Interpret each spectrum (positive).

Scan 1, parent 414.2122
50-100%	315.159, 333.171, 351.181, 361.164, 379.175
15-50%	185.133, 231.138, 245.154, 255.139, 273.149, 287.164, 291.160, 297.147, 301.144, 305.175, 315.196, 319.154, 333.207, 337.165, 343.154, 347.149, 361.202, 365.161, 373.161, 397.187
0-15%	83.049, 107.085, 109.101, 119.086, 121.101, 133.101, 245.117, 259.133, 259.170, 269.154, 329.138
Likely formula C20H28O8 ([M+NH4]+, ion C20H32NO8+). Retention time: 431 s.
Fragment ions: 83.049: C5H7O+; 107.085: C8H11+; 109.101: C8H13+; 119.086: C9H11+; 121.101: C9H13+; 133.101: C10H13+; 185.133: C14H17+; 231.138: C15H19O2+ (C5H13NO6 lost); 245.154: C16H21O2+ (C4H11NO6 lost); 255.139: C17H19O2+ (C3H13NO6 lost); 259.170: C17H23O2+ (C3H9NO6 lost); 269.154: C18H21O2+ (C2H11NO6 lost); 273.149: C17H21O3+ (C3H11NO5 lost); 287.164: C18H23O3+ (C2H9NO5 lost); 291.160: C17H23O4+ (C3H9NO4 lost); 301.144: C18H21O4+ (C2H11NO4 lost); 305.175: C18H25O4+ (C2H7NO4 lost); 315.159: C19H23O4+ (CH9NO4 lost); 319.154: C18H23O5+ (C2H9NO3 lost); 329.138: C19H21O5+ (CH11NO3 lost); 333.171: C19H25O5+ (CH7NO3 lost); 337.165: C18H25O6+ (C2H7NO2 lost); 343.154: C20H23O5+ (H9NO3 lost); 347.149: C19H23O6+ (CH9NO2 lost); 351.181: C19H27O6+ (CH5NO2 lost); 361.164: C20H25O6+ (2 H2O + NH3 lost); 365.161: C19H25O7+ (CH7NO lost); 379.175: C20H27O7+ (H2O + NH3 lost); 397.187: C20H29O8+ (NH3 lost)

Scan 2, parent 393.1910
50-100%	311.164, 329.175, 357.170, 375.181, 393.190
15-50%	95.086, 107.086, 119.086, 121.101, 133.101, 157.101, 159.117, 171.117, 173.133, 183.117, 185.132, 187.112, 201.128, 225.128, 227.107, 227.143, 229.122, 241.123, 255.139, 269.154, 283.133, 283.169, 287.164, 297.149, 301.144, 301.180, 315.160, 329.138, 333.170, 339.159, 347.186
Likely formula C21H28O7 ([M+H]+, ion C21H29O7+). Likely class: Prenol lipids. Retention time: 431 s.
Fragment ions: 95.086: C7H11+; 107.086: C8H11+; 119.086: C9H11+; 121.101: C9H13+; 133.101: C10H13+; 157.101: C12H13+; 159.117: C12H15+; 171.117: C13H15+; 173.133: C13H17+; 183.117: C14H15+; 185.132: C14H17+; 187.112: C13H15O+; 201.128: C14H17O+ (C7H12O6 lost); 225.128: C16H17O+ (C5H12O6 lost); 227.107: C15H15O2+ (C6H14O5 lost); 227.143: C16H19O+ (C5H10O6 lost); 229.122: C15H17O2+ (C6H12O5 lost); 241.123: C16H17O2+ (C5H12O5 lost); 255.139: C17H19O2+ (C4H10O5 lost); 269.154: C18H21O2+ (C3H8O5 lost); 283.133: C18H19O3+ (C3H10O4 lost); 283.169: C19H23O2+ (C2H6O5 lost); 287.164: C18H23O3+ (C3H6O4 lost); 297.149: C19H21O3+ (C2H8O4 lost); 301.144: C18H21O4+ (C3H8O3 lost); 301.180: C19H25O3+ (C2H4O4 lost); 311.164: C20H23O3+ (CH6O4 lost); 315.160: C19H23O4+ (C2H6O3 lost); 329.138: C19H21O5+ (C2H8O2 lost); 329.175: C20H25O4+ (CH2O2 + H2O lost); 333.170: C19H25O5+ (C2H4O2 lost); 339.159: C21H23O4+ (3 H2O lost); 347.186: C20H27O5+ (CH2O2 lost); 357.170: C21H25O5+ (2 H2O lost); 375.181: C21H27O6+ (H2O lost); 393.190: C21H29O7+ (precursor)

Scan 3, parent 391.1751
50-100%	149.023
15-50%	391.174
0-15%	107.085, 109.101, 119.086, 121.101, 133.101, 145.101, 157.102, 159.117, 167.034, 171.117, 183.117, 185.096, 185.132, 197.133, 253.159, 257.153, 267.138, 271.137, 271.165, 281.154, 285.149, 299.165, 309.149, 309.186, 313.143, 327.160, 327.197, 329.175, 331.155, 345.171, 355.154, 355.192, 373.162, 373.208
The ion is C21H27O7+. Retention time: 431 s.
Fragment ions: 149.023: C8H5O3+; 157.102: C12H13+; 167.034: C8H7O4+; 267.138: C18H19O2+ (C3H8O5 lost); 281.154: C19H21O2+ (C2H6O5 lost); 285.149: C18H21O3+ (C3H6O4 lost); 299.165: C19H23O3+ (C2H4O4 lost); 309.149: C20H21O3+ (CH6O4 lost); 327.160: C20H23O4+ (CH2O2 + H2O lost); 345.171: C20H25O5+ (CH2O2 lost); 355.154: C21H23O5+ (2 H2O lost); 391.174: C21H27O7+ (precursor)

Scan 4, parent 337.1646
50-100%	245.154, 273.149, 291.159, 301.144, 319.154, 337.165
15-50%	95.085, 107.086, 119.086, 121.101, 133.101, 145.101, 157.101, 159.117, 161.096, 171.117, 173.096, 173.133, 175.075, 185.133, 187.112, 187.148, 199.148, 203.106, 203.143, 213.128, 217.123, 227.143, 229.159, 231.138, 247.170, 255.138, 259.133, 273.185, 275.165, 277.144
The ion is C18H25O6+. Retention time: 432 s.
Fragment ions: 95.085: C7H11+; 107.086: C8H11+; 119.086: C9H11+; 121.101: C9H13+; 133.101: C10H13+; 145.101: C11H13+ (C7H12O6 lost); 157.101: C12H13+ (C6H12O6 lost); 159.117: C12H15+ (C6H10O6 lost); 161.096: C11H13O+ (C7H12O5 lost); 171.117: C13H15+ (C5H10O6 lost); 173.096: C12H13O+ (C6H12O5 lost); 173.133: C13H17+ (C5H8O6 lost); 175.075: C11H11O2+ (C7H14O4 lost); 185.133: C14H17+ (C4H8O6 lost); 187.112: C13H15O+ (C5H10O5 lost); 187.148: C14H19+ (C4H6O6 lost); 199.148: C15H19+ (C3H6O6 lost); 203.106: C13H15O2+ (C5H10O4 lost); 203.143: C14H19O+ (C4H6O5 lost); 213.128: C15H17O+ (C3H8O5 lost); 217.123: C14H17O2+ (C4H8O4 lost); 227.143: C16H19O+ (C2H6O5 lost); 229.159: C16H21O+ (C2H4O5 lost); 231.138: C15H19O2+ (C3H6O4 lost); 245.154: C16H21O2+ (C2H4O4 lost); 247.170: C16H23O2+ (C2H2O4 lost); 255.138: C17H19O2+ (CH6O4 lost); 259.133: C16H19O3+ (C2H6O3 lost); 273.149: C17H21O3+ (CH2O2 + H2O lost); 275.165: C17H23O3+ (CH2O3 lost); 277.144: C16H21O4+ (C2H4O2 lost); 291.159: C17H23O4+ (CH2O2 lost); 301.144: C18H21O4+ (2 H2O lost); 319.154: C18H23O5+ (H2O lost); 337.165: C18H25O6+ (precursor)

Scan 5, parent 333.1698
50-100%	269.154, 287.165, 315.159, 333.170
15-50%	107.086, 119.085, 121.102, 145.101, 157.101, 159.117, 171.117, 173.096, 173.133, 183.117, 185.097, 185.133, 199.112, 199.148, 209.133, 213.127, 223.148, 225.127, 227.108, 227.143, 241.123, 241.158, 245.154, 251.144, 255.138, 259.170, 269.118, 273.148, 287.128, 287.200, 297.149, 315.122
The ion is C19H25O5+. Retention time: 432 s.
Fragment ions: 107.086: C8H11+; 119.085: C9H11+; 121.102: C9H13+; 145.101: C11H13+ (C8H12O5 lost); 157.101: C12H13+ (C7H12O5 lost); 159.117: C12H15+ (C7H10O5 lost); 171.117: C13H15+ (C6H10O5 lost); 173.096: C12H13O+ (C7H12O4 lost); 173.133: C13H17+ (C6H8O5 lost); 183.117: C14H15+ (C5H10O5 lost); 185.097: C13H13O+ (C6H12O4 lost); 185.133: C14H17+ (C5H8O5 lost); 199.112: C14H15O+ (C5H10O4 lost); 199.148: C15H19+ (C4H6O5 lost); 209.133: C16H17+ (C3H8O5 lost); 213.127: C15H17O+ (C4H8O4 lost); 223.148: C17H19+ (C2H6O5 lost); 225.127: C16H17O+ (C3H8O4 lost); 227.143: C16H19O+ (C3H6O4 lost); 241.123: C16H17O2+ (C3H8O3 lost); 241.158: C17H21O+ (C2H4O4 lost); 245.154: C16H21O2+ (C3H4O3 lost); 255.138: C17H19O2+ (C2H6O3 lost); 259.170: C17H23O2+ (C2H2O3 lost); 269.118: C17H17O3+ (C2H8O2 lost); 269.154: C18H21O2+ (CH2O2 + H2O lost); 273.148: C17H21O3+ (C2H4O2 lost); 287.128: C17H19O4+ (C2H6O lost); 287.165: C18H23O3+ (CH2O2 lost); 297.149: C19H21O3+ (2 H2O lost); 315.159: C19H23O4+ (H2O lost); 333.170: C19H25O5+ (precursor)

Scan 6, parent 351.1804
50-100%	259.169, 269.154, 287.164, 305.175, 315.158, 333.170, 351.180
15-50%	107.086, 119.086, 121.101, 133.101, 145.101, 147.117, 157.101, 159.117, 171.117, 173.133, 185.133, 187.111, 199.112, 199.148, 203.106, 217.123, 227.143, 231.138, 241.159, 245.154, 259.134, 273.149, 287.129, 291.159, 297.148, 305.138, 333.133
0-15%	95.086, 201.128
The ion is C19H27O6+. Retention time: 433 s.
Fragment ions: 95.086: C7H11+; 107.086: C8H11+; 119.086: C9H11+; 121.101: C9H13+; 133.101: C10H13+; 145.101: C11H13+; 147.117: C11H15+; 157.101: C12H13+ (C7H14O6 lost); 159.117: C12H15+ (C7H12O6 lost); 171.117: C13H15+ (C6H12O6 lost); 173.133: C13H17+ (C6H10O6 lost); 185.133: C14H17+ (C5H10O6 lost); 187.111: C13H15O+ (C6H12O5 lost); 199.112: C14H15O+ (C5H12O5 lost); 199.148: C15H19+ (C4H8O6 lost); 201.128: C14H17O+ (C5H10O5 lost); 203.106: C13H15O2+ (C6H12O4 lost); 217.123: C14H17O2+ (C5H10O4 lost); 227.143: C16H19O+ (C3H8O5 lost); 231.138: C15H19O2+ (C4H8O4 lost); 241.159: C17H21O+ (C2H6O5 lost); 245.154: C16H21O2+ (C3H6O4 lost); 259.134: C16H19O3+ (C3H8O3 lost); 259.169: C17H23O2+ (C2H4O4 lost); 269.154: C18H21O2+ (CH6O4 lost); 273.149: C17H21O3+ (C2H6O3 lost); 287.164: C18H23O3+ (CH2O2 + H2O lost); 291.159: C17H23O4+ (C2H4O2 lost); 297.148: C19H21O3+ (3 H2O lost); 305.138: C17H21O5+ (C2H6O lost); 305.175: C18H25O4+ (CH2O2 lost); 315.158: C19H23O4+ (2 H2O lost); 333.170: C19H25O5+ (H2O lost); 351.180: C19H27O6+ (precursor)

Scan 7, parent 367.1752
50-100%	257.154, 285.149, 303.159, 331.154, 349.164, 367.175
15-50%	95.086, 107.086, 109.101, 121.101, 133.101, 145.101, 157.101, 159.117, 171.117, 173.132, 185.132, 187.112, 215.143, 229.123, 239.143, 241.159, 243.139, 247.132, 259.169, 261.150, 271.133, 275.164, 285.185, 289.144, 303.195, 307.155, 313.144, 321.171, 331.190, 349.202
The ion is C19H27O7+. Retention time: 434 s.
Fragment ions: 95.086: C7H11+; 107.086: C8H11+; 109.101: C8H13+; 121.101: C9H13+; 133.101: C10H13+; 145.101: C11H13+; 157.101: C12H13+; 159.117: C12H15+; 171.117: C13H15+ (C6H12O7 lost); 173.132: C13H17+ (C6H10O7 lost); 185.132: C14H17+ (C5H10O7 lost); 187.112: C13H15O+ (C6H12O6 lost); 215.143: C15H19O+ (C4H8O6 lost); 229.123: C15H17O2+ (C4H10O5 lost); 239.143: C17H19O+ (C2H8O6 lost); 241.159: C17H21O+ (C2H6O6 lost); 243.139: C16H19O2+ (C3H8O5 lost); 257.154: C17H21O2+ (C2H6O5 lost); 259.169: C17H23O2+ (C2H4O5 lost); 261.150: C16H21O3+ (C3H6O4 lost); 271.133: C17H19O3+ (C2H8O4 lost); 275.164: C17H23O3+ (C2H4O4 lost); 285.149: C18H21O3+ (CH6O4 lost); 289.144: C17H21O4+ (C2H6O3 lost); 303.159: C18H23O4+ (CH2O2 + H2O lost); 307.155: C17H23O5+ (C2H4O2 lost); 313.144: C19H21O4+ (3 H2O lost); 321.171: C18H25O5+ (CH2O2 lost); 331.154: C19H23O5+ (2 H2O lost); 349.164: C19H25O6+ (H2O lost); 367.175: C19H27O7+ (precursor)

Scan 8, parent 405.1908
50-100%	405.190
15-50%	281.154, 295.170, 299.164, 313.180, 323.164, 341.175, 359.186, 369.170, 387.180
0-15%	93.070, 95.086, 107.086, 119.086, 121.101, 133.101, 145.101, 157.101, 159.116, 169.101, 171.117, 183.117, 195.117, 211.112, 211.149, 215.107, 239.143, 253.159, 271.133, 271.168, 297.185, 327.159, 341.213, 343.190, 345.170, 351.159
Likely formula C22H28O7 ([M+H]+, ion C22H29O7+). Retention time: 434 s.
Fragment ions: 93.070: C7H9+; 95.086: C7H11+; 107.086: C8H11+; 119.086: C9H11+; 121.101: C9H13+; 133.101: C10H13+; 145.101: C11H13+; 157.101: C12H13+; 159.116: C12H15+; 169.101: C13H13+; 171.117: C13H15+; 183.117: C14H15+; 195.117: C15H15+; 211.112: C15H15O+ (C7H14O6 lost); 211.149: C16H19+ (C6H10O7 lost); 215.107: C14H15O2+ (C8H14O5 lost); 239.143: C17H19O+ (C5H10O6 lost); 253.159: C18H21O+ (C4H8O6 lost); 271.133: C17H19O3+ (C5H10O4 lost); 281.154: C19H21O2+ (C3H8O5 lost); 295.170: C20H23O2+ (C2H6O5 lost); 297.185: C20H25O2+ (C2H4O5 lost); 299.164: C19H23O3+ (C3H6O4 lost); 313.180: C20H25O3+ (C2H4O4 lost); 323.164: C21H23O3+ (CH6O4 lost); 327.159: C20H23O4+ (C2H6O3 lost); 341.175: C21H25O4+ (CH2O2 + H2O lost); 343.190: C21H27O4+ (CH2O3 lost); 345.170: C20H25O5+ (C2H4O2 lost); 351.159: C22H23O4+ (3 H2O lost); 359.186: C21H27O5+ (CH2O2 lost); 369.170: C22H25O5+ (2 H2O lost); 387.180: C22H27O6+ (H2O lost); 405.190: C22H29O7+ (precursor)

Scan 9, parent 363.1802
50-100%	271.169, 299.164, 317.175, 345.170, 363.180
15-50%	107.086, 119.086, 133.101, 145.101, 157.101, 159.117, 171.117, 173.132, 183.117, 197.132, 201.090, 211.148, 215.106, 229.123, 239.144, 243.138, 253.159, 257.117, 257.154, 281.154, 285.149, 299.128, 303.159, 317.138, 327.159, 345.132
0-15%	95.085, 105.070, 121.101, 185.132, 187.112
The ion is C20H27O6+. Retention time: 435 s.
Fragment ions: 95.085: C7H11+; 105.070: C8H9+; 107.086: C8H11+; 119.086: C9H11+; 121.101: C9H13+; 133.101: C10H13+; 145.101: C11H13+; 157.101: C12H13+; 159.117: C12H15+; 171.117: C13H15+ (C7H12O6 lost); 173.132: C13H17+ (C7H10O6 lost); 183.117: C14H15+ (C6H12O6 lost); 185.132: C14H17+ (C6H10O6 lost); 187.112: C13H15O+ (C7H12O5 lost); 197.132: C15H17+ (C5H10O6 lost); 201.090: C13H13O2+ (C7H14O4 lost); 211.148: C16H19+ (C4H8O6 lost); 215.106: C14H15O2+ (C6H12O4 lost); 229.123: C15H17O2+ (C5H10O4 lost); 239.144: C17H19O+ (C3H8O5 lost); 243.138: C16H19O2+ (C4H8O4 lost); 253.159: C18H21O+ (C2H6O5 lost); 257.117: C16H17O3+ (C4H10O3 lost); 257.154: C17H21O2+ (C3H6O4 lost); 271.169: C18H23O2+ (C2H4O4 lost); 281.154: C19H21O2+ (CH6O4 lost); 285.149: C18H21O3+ (C2H6O3 lost); 299.128: C18H19O4+ (C2H8O2 lost); 299.164: C19H23O3+ (CH2O2 + H2O lost); 303.159: C18H23O4+ (C2H4O2 lost); 317.138: C18H21O5+ (C2H6O lost); 317.175: C19H25O4+ (CH2O2 lost); 327.159: C20H23O4+ (2 H2O lost); 345.170: C20H25O5+ (H2O lost); 363.180: C20H27O6+ (precursor)

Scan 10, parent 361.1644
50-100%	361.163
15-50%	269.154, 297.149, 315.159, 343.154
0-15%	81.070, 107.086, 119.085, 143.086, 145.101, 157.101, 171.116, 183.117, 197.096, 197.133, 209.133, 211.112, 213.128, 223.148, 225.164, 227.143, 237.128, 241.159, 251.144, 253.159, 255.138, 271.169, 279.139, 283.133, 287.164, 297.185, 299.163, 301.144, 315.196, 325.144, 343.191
The ion is C20H25O6+. Retention time: 435 s.
Fragment ions: 81.070: C6H9+; 107.086: C8H11+; 119.085: C9H11+; 143.086: C11H11+; 145.101: C11H13+; 157.101: C12H13+; 171.116: C13H15+ (C7H10O6 lost); 183.117: C14H15+ (C6H10O6 lost); 197.096: C14H13O+ (C6H12O5 lost); 197.133: C15H17+ (C5H8O6 lost); 209.133: C16H17+ (C4H8O6 lost); 211.112: C15H15O+ (C5H10O5 lost); 213.128: C15H17O+ (C5H8O5 lost); 223.148: C17H19+ (C3H6O6 lost); 225.164: C17H21+ (C3H4O6 lost); 227.143: C16H19O+ (C4H6O5 lost); 237.128: C17H17O+ (C3H8O5 lost); 241.159: C17H21O+ (C3H4O5 lost); 251.144: C18H19O+ (C2H6O5 lost); 253.159: C18H21O+ (C2H4O5 lost); 255.138: C17H19O2+ (C3H6O4 lost); 269.154: C18H21O2+ (C2H4O4 lost); 271.169: C18H23O2+ (C2H2O4 lost); 279.139: C19H19O2+ (CH6O4 lost); 283.133: C18H19O3+ (C2H6O3 lost); 287.164: C18H23O3+ (C2H2O3 lost); 297.149: C19H21O3+ (CH2O2 + H2O lost); 301.144: C18H21O4+ (C2H4O2 lost); 315.159: C19H23O4+ (CH2O2 lost); 325.144: C20H21O4+ (2 H2O lost); 343.154: C20H23O5+ (H2O lost); 361.163: C20H25O6+ (precursor)

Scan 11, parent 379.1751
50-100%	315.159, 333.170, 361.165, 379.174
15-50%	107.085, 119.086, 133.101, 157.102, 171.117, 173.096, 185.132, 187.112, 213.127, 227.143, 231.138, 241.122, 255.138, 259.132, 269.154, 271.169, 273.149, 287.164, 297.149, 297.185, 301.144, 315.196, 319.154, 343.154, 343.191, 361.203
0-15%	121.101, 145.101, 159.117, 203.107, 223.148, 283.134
Likely formula C20H26O7 ([M+H]+, ion C20H27O7+). Retention time: 436 s.
Fragment ions: 107.085: C8H11+; 119.086: C9H11+; 121.101: C9H13+; 133.101: C10H13+; 145.101: C11H13+; 157.102: C12H13+; 159.117: C12H15+; 171.117: C13H15+; 173.096: C12H13O+; 185.132: C14H17+ (C6H10O7 lost); 187.112: C13H15O+ (C7H12O6 lost); 203.107: C13H15O2+ (C7H12O5 lost); 213.127: C15H17O+ (C5H10O6 lost); 223.148: C17H19+ (C3H8O7 lost); 227.143: C16H19O+ (C4H8O6 lost); 231.138: C15H19O2+ (C5H8O5 lost); 241.122: C16H17O2+ (C4H10O5 lost); 255.138: C17H19O2+ (C3H8O5 lost); 269.154: C18H21O2+ (C2H6O5 lost); 271.169: C18H23O2+ (C2H4O5 lost); 273.149: C17H21O3+ (C3H6O4 lost); 283.134: C18H19O3+ (C2H8O4 lost); 287.164: C18H23O3+ (C2H4O4 lost); 297.149: C19H21O3+ (CH6O4 lost); 301.144: C18H21O4+ (C2H6O3 lost); 315.159: C19H23O4+ (CH2O2 + H2O lost); 319.154: C18H23O5+ (C2H4O2 lost); 333.170: C19H25O5+ (CH2O2 lost); 343.154: C20H23O5+ (2 H2O lost); 361.165: C20H25O6+ (H2O lost); 379.174: C20H27O7+ (precursor)

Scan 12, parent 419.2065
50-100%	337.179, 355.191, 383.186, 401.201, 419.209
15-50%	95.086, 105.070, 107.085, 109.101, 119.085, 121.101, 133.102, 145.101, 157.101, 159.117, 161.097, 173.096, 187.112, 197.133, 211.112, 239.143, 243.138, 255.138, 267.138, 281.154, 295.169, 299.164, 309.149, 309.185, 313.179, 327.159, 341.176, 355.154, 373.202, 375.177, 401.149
The ion is C23H31O7+. Retention time: 436 s.
Fragment ions: 95.086: C7H11+; 105.070: C8H9+; 107.085: C8H11+; 109.101: C8H13+; 119.085: C9H11+; 121.101: C9H13+; 133.102: C10H13+; 145.101: C11H13+; 157.101: C12H13+; 159.117: C12H15+; 161.097: C11H13O+; 173.096: C12H13O+; 187.112: C13H15O+; 197.133: C15H17+; 211.112: C15H15O+; 239.143: C17H19O+ (C6H12O6 lost); 243.138: C16H19O2+ (C7H12O5 lost); 255.138: C17H19O2+ (C6H12O5 lost); 267.138: C18H19O2+ (C5H12O5 lost); 281.154: C19H21O2+ (C4H10O5 lost); 295.169: C20H23O2+ (C3H8O5 lost); 299.164: C19H23O3+ (C4H8O4 lost); 309.149: C20H21O3+ (C3H10O4 lost); 309.185: C21H25O2+ (C2H6O5 lost); 313.179: C20H25O3+ (C3H6O4 lost); 327.159: C20H23O4+ (C3H8O3 lost); 337.179: C22H25O3+ (CH6O4 lost); 341.176: C21H25O4+ (C2H6O3 lost); 355.154: C21H23O5+ (C2H8O2 lost); 355.191: C22H27O4+ (CH2O2 + H2O lost); 373.202: C22H29O5+ (CH2O2 lost); 383.186: C23H27O5+ (2 H2O lost); 419.209: C23H31O7+ (precursor)

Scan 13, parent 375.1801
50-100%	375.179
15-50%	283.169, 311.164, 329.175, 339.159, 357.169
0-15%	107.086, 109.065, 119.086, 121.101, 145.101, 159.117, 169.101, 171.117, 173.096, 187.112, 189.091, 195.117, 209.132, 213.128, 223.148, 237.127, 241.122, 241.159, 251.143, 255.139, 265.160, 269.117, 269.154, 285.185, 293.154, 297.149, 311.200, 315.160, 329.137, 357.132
The ion is C21H27O6+. Retention time: 437 s.
Fragment ions: 107.086: C8H11+; 109.065: C7H9O+; 119.086: C9H11+; 121.101: C9H13+; 145.101: C11H13+; 159.117: C12H15+; 169.101: C13H13+; 171.117: C13H15+; 173.096: C12H13O+; 187.112: C13H15O+ (C8H12O5 lost); 189.091: C12H13O2+ (C9H14O4 lost); 195.117: C15H15+ (C6H12O6 lost); 213.128: C15H17O+ (C6H10O5 lost); 223.148: C17H19+ (C4H8O6 lost); 237.127: C17H17O+ (C4H10O5 lost); 241.122: C16H17O2+ (C5H10O4 lost); 241.159: C17H21O+ (C4H6O5 lost); 251.143: C18H19O+ (C3H8O5 lost); 255.139: C17H19O2+ (C4H8O4 lost); 269.117: C17H17O3+ (C4H10O3 lost); 269.154: C18H21O2+ (C3H6O4 lost); 283.169: C19H23O2+ (C2H4O4 lost); 285.185: C19H25O2+ (C2H2O4 lost); 293.154: C20H21O2+ (CH6O4 lost); 297.149: C19H21O3+ (C2H6O3 lost); 311.164: C20H23O3+ (CH2O2 + H2O lost); 315.160: C19H23O4+ (C2H4O2 lost); 329.175: C20H25O4+ (CH2O2 lost); 339.159: C21H23O4+ (2 H2O lost); 357.169: C21H25O5+ (H2O lost); 375.179: C21H27O6+ (precursor)

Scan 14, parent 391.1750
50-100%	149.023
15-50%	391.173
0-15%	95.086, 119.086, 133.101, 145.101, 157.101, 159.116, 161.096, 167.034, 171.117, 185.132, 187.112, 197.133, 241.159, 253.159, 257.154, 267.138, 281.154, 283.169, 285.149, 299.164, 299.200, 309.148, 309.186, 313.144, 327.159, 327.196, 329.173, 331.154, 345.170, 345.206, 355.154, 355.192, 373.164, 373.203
The ion is C21H27O7+. Retention time: 437 s.
Fragment ions: 149.023: C8H5O3+; 157.101: C12H13+; 167.034: C8H7O4+; 285.149: C18H21O3+ (C3H6O4 lost); 299.164: C19H23O3+ (C2H4O4 lost); 309.148: C20H21O3+ (CH6O4 lost); 313.144: C19H21O4+ (C2H6O3 lost); 327.159: C20H23O4+ (CH2O2 + H2O lost); 345.170: C20H25O5+ (CH2O2 lost); 355.154: C21H23O5+ (2 H2O lost); 373.164: C21H25O6+ (H2O lost); 391.173: C21H27O7+ (precursor)

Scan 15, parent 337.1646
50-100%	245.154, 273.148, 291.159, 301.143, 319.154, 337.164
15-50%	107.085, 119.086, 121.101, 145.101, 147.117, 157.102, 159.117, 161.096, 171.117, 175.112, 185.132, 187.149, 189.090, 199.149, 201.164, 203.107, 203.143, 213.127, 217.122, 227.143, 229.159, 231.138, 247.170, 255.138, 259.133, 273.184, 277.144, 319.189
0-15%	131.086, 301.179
Likely formula C18H24O6 ([M+H]+, ion C18H25O6+). Retention time: 438 s.
Fragment ions: 107.085: C8H11+; 119.086: C9H11+; 121.101: C9H13+; 131.086: C10H11+; 145.101: C11H13+ (C7H12O6 lost); 147.117: C11H15+ (C7H10O6 lost); 157.102: C12H13+ (C6H12O6 lost); 159.117: C12H15+ (C6H10O6 lost); 161.096: C11H13O+ (C7H12O5 lost); 171.117: C13H15+ (C5H10O6 lost); 175.112: C12H15O+ (C6H10O5 lost); 185.132: C14H17+ (C4H8O6 lost); 187.149: C14H19+ (C4H6O6 lost); 189.090: C12H13O2+ (C6H12O4 lost); 199.149: C15H19+ (C3H6O6 lost); 201.164: C15H21+ (C3H4O6 lost); 203.107: C13H15O2+ (C5H10O4 lost); 203.143: C14H19O+ (C4H6O5 lost); 213.127: C15H17O+ (C3H8O5 lost); 217.122: C14H17O2+ (C4H8O4 lost); 227.143: C16H19O+ (C2H6O5 lost); 229.159: C16H21O+ (C2H4O5 lost); 231.138: C15H19O2+ (C3H6O4 lost); 245.154: C16H21O2+ (C2H4O4 lost); 247.170: C16H23O2+ (C2H2O4 lost); 255.138: C17H19O2+ (CH6O4 lost); 259.133: C16H19O3+ (C2H6O3 lost); 273.148: C17H21O3+ (CH2O2 + H2O lost); 277.144: C16H21O4+ (C2H4O2 lost); 291.159: C17H23O4+ (CH2O2 lost); 301.143: C18H21O4+ (2 H2O lost); 319.154: C18H23O5+ (H2O lost); 337.164: C18H25O6+ (precursor)

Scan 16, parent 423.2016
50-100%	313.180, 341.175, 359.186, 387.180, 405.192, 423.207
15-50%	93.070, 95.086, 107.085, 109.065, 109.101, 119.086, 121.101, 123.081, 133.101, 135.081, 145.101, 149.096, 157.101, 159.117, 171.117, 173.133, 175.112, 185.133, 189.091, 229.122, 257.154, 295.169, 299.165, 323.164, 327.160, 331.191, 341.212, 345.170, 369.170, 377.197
Unassigned. Retention time: 439 s.

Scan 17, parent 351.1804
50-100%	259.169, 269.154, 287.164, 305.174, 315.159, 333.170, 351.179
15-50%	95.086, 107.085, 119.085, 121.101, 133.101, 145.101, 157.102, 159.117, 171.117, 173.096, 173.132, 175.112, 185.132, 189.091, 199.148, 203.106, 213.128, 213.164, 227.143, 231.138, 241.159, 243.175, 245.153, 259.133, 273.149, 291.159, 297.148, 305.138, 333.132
Likely formula C19H26O6 ([M+H]+, ion C19H27O6+). Retention time: 441 s.
Fragment ions: 95.086: C7H11+; 107.085: C8H11+; 119.085: C9H11+; 121.101: C9H13+; 133.101: C10H13+; 145.101: C11H13+; 157.102: C12H13+ (C7H14O6 lost); 159.117: C12H15+ (C7H12O6 lost); 171.117: C13H15+ (C6H12O6 lost); 173.096: C12H13O+ (C7H14O5 lost); 173.132: C13H17+ (C6H10O6 lost); 175.112: C12H15O+ (C7H12O5 lost); 185.132: C14H17+ (C5H10O6 lost); 189.091: C12H13O2+ (C7H14O4 lost); 199.148: C15H19+ (C4H8O6 lost); 203.106: C13H15O2+ (C6H12O4 lost); 213.128: C15H17O+ (C4H10O5 lost); 213.164: C16H21+ (C3H6O6 lost); 227.143: C16H19O+ (C3H8O5 lost); 231.138: C15H19O2+ (C4H8O4 lost); 241.159: C17H21O+ (C2H6O5 lost); 243.175: C17H23O+ (C2H4O5 lost); 245.153: C16H21O2+ (C3H6O4 lost); 259.133: C16H19O3+ (C3H8O3 lost); 259.169: C17H23O2+ (C2H4O4 lost); 269.154: C18H21O2+ (CH6O4 lost); 273.149: C17H21O3+ (C2H6O3 lost); 287.164: C18H23O3+ (CH2O2 + H2O lost); 291.159: C17H23O4+ (C2H4O2 lost); 297.148: C19H21O3+ (3 H2O lost); 305.138: C17H21O5+ (C2H6O lost); 305.174: C18H25O4+ (CH2O2 lost); 315.159: C19H23O4+ (2 H2O lost); 333.170: C19H25O5+ (H2O lost); 351.179: C19H27O6+ (precursor)

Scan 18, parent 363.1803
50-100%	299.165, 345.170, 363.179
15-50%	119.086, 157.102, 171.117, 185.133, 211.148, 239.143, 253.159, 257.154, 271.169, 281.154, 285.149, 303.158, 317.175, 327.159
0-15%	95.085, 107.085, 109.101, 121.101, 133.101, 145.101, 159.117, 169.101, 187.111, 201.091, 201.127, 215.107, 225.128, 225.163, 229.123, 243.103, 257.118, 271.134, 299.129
The ion is C20H27O6+. Retention time: 441 s.
Fragment ions: 95.085: C7H11+; 107.085: C8H11+; 109.101: C8H13+; 119.086: C9H11+; 121.101: C9H13+; 133.101: C10H13+; 145.101: C11H13+; 157.102: C12H13+; 159.117: C12H15+; 169.101: C13H13+ (C7H14O6 lost); 171.117: C13H15+ (C7H12O6 lost); 185.133: C14H17+ (C6H10O6 lost); 187.111: C13H15O+ (C7H12O5 lost); 201.091: C13H13O2+ (C7H14O4 lost); 201.127: C14H17O+ (C6H10O5 lost); 211.148: C16H19+ (C4H8O6 lost); 215.107: C14H15O2+ (C6H12O4 lost); 225.128: C16H17O+ (C4H10O5 lost); 229.123: C15H17O2+ (C5H10O4 lost); 239.143: C17H19O+ (C3H8O5 lost); 243.103: C15H15O3+ (C5H12O3 lost); 253.159: C18H21O+ (C2H6O5 lost); 257.118: C16H17O3+ (C4H10O3 lost); 257.154: C17H21O2+ (C3H6O4 lost); 271.134: C17H19O3+ (C3H8O3 lost); 271.169: C18H23O2+ (C2H4O4 lost); 281.154: C19H21O2+ (CH6O4 lost); 285.149: C18H21O3+ (C2H6O3 lost); 299.129: C18H19O4+ (C2H8O2 lost); 299.165: C19H23O3+ (CH2O2 + H2O lost); 317.175: C19H25O4+ (CH2O2 lost); 327.159: C20H23O4+ (2 H2O lost); 345.170: C20H25O5+ (H2O lost); 363.179: C20H27O6+ (precursor)

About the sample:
Source given for the study: environmental samples
Mass spectrometer: Q Exactive
Run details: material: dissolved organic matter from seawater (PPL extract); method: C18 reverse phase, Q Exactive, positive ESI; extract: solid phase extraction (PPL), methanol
Project: Lab ETNP 2017 and 2018
Accession: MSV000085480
